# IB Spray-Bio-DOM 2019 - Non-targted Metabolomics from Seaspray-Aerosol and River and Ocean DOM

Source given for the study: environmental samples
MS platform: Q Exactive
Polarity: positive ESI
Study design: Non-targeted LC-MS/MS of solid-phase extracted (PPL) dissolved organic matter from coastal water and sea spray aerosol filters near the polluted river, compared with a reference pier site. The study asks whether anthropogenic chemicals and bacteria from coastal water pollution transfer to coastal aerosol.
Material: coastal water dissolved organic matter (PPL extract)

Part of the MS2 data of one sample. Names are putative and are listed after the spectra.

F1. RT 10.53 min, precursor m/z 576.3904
79.0546:4[C6H7+] 81.0702:2[C6H9+] 91.0544:5[C7H7+] 93.0701:4[C7H9+] 95.0494:1[C6H7O+] 95.0857:2[C7H11+] 104.1072:15[C5H14NO+] 105.0701:3[C8H9+] 107.0858:2[C8H11+] 117.0701:2[C9H9+] 119.0858:2[C9H11+] 121.1013:1[C9H13+] 129.0701:1[C10H9+] 131.0858:2[C10H11+] 132.1022:2[C6H14NO2+] 133.1015:1 143.0860:1[C11H11+] 145.1015:1[C11H13+] 147.1171:1 157.1013:1 159.1171:1[C12H15+] 192.1233:10[C8H18NO4+] 248.1497:2[C11H22NO5+] 385.2745:2[C25H37O3+ loss of C8H17NO4] 413.2699:1[C26H37O4+ loss of C7H17NO3] 488.3734:1 576.3907:100[C33H54NO7+ precursor]
F2. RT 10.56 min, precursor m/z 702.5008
81.0700:3 89.0599:15[C4H9O2+] 95.0858:3 104.1072:6 109.1012:2 133.0863:9 177.1123:3 184.0737:11[C9H12O4+•] 227.2012:100[C14H27O2+] 561.4897:6
F3. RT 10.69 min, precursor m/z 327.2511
81.0702:4[C6H9+] 83.0858:2[C6H11+] 89.0600:24 91.0545:1[C7H7+] 93.0703:2[C7H9+] 95.0161:5 95.0857:5[C7H11+] 97.0652:1[C6H9O+] 97.1017:2[C7H13+] 104.0708:6 105.0703:1[C8H9+] 107.0856:2[C8H11+] 109.1014:3[C8H13+] 117.0703:1 119.0859:2[C9H11+] 121.1013:1[C9H13+] 123.1172:2[C9H15+] 130.0867:1 131.0863:1 133.0862:15 135.1173:1[C10H15+ loss of C7H21NaO4] 137.0601:1 137.0966:1 143.0858:1 145.1019:2 147.1173:1[C11H15+ loss of C6H21NaO4] 157.1015:2 159.1169:1 161.1328:1 171.1176:1 177.1128:3 185.1336:1 277.2172:2 278.1846:1 295.2269:2 327.2519:100[C17H36NaO4+ precursor]
F4. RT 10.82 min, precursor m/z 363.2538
81.0702:12[C6H9+] 83.0859:6[C6H11+] 89.0600:6 93.0702:7[C7H9+] 95.0857:10[C7H11+] 97.0650:5[C6H9O+] 97.1013:3 107.0858:8[C8H11+] 109.0651:6[C7H9O+] 109.1015:6[C8H13+] 119.0858:4 121.1015:7[C9H13+] 123.0806:4 133.1015:3 135.0808:4[C9H11O+] 135.1172:9[C10H15+] 137.0965:5[C9H13O+] 145.1016:3 147.1173:4 149.0966:15[C10H13O+] 153.1279:3 163.0757:27[C10H11O2+] 163.1485:8[C12H19+] 165.0915:6[C10H13O2+ loss of C12H22O2] 173.1329:3 175.1122:17[C12H15O+ loss of C10H20O3] 177.1280:4 191.1071:19[C12H15O2+ loss of C10H20O2] 203.1435:5[C14H19O+ loss of C8H16O3] 217.1431:4[C11H21O4+ loss of C11H14] 233.1544:4 245.1751:7[C13H25O4+ loss of C9H10] 289.2169:100[C19H29O2+ loss of C3H6O2] 317.2487:8[C21H33O2+ loss of CH2O2] 345.2435:59[C22H33O3+ loss of H2O] 363.2526:18[C22H35O4+ precursor]
F5. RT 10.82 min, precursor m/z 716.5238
79.0547:5[C6H7+] 81.0703:22[C6H9+] 83.0859:16[C6H11+] 85.1014:4 89.0600:5 93.0702:9[C7H9+] 95.0858:24[C7H11+] 97.1015:12[C7H13+] 103.0394:6[C4H7O3+] 104.1074:6[C5H14NO+] 107.0858:7[C8H11+] 109.1015:13[C8H13+] 111.1172:6[C8H15+] 121.1015:14[C9H13+] 123.1172:7[C9H15+] 133.0859:4 135.1172:11[C10H15+] 137.1328:3 140.1074:2 149.1332:6[C11H17+] 163.1488:2 170.0581:3 184.0739:11[C5H15NO4P+] 195.0036:4 219.2118:3 237.2224:5[C16H29O+] 265.2535:4 280.2640:5[C18H34NO+] 471.1593:2 547.4730:9[C35H63O4+ loss of C4H12NO4P] 575.5053:100[C37H67O4+ loss of C2H8NO4P]

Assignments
F1 (576.3904): Composition C33H54NO7+; not identified further. (p = 0.99)
F2 (702.5008): Composition C34H72NO13+; not identified further.
F3 (327.2511): C17H36NaO4+; most likely C17H36O4 as [M+Na]+. No structure assigned. Another ion of the same compound would help confirm this. (p = 0.92)
F4 (363.2538): Composition C22H35O4+; not identified further.
F5 (716.5238): Composition C39H75NO8P+; not identified further. Likely class: Glycerophospholipids.
